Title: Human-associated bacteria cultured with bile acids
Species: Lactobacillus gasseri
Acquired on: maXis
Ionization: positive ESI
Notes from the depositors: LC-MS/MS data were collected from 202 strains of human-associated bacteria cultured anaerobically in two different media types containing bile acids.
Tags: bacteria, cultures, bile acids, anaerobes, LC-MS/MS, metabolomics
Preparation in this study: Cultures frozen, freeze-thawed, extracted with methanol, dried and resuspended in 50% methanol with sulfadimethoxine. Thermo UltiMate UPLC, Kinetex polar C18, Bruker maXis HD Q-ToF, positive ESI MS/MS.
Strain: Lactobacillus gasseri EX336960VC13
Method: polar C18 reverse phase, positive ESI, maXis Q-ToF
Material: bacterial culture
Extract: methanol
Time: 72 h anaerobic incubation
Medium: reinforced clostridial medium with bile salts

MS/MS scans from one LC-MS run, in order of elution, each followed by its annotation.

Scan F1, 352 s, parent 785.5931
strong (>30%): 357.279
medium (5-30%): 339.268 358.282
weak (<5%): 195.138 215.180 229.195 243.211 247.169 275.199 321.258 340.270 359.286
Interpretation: Ion formula C48H81O8+; adduct and structure open. Likely class: Steroids and steroid derivatives.
Assigned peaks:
357.279 = C24H37O2+
339.268 = C24H35O+
215.180 = C16H23+
Candidates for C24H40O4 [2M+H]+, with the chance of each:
30% Deoxycholic acid, CC(CCC(=O)O)C1CCC2C3CCC4CC(O)CCC4(C)C3CC(O)C12C
13% ChenoDeoxyCholic acid, CC(CCC(=O)O)C1CCC2C3C(O)CC4CC(O)CCC4(C)C3CCC12C
5% Hyodeoxycholic acid, CC(CCC(=O)O)C1CCC2C3CC(O)C4CC(O)CCC4(C)C3CCC12C
4% CC(CCC(=O)O)C1CCC2C3CCC4CC(O)CCC4(C)C3C(O)CC12C
3% 1beta,3alpha-Dihydroxy-5beta-cholan-24-oic Acid, CC(CCC(=O)O)C1CCC2C3CCC4CC(O)CC(O)C4(C)C3CCC12C
45% not listed

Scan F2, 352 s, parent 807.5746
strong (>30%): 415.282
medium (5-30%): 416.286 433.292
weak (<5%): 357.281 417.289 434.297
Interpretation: Ion formula C48H80NaO8+; adduct and structure open. Likely class: Steroids and steroid derivatives.
Assigned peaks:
357.281 = C24H37O2+

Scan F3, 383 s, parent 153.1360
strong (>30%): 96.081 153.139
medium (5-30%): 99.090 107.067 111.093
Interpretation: Ion formula C9H17N2+; adduct and structure open.
Assigned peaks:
153.139 = C9H17N2+ (precursor)
111.093 = C6H11N2+ (loss of C3H6)
96.081 = C6H10N+ (loss of C3H7N)

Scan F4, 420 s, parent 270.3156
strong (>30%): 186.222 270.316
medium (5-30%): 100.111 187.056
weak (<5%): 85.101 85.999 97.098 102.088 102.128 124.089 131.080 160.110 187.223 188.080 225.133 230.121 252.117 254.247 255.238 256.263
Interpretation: Ion formula C18H40N+; adduct and structure open. Likely class: Organonitrogen compounds.
Assigned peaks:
270.316 = C18H40N+ (precursor)
186.222 = C12H28N+ (loss of C6H12)
102.128 = C6H16N+
85.101 = C6H13+
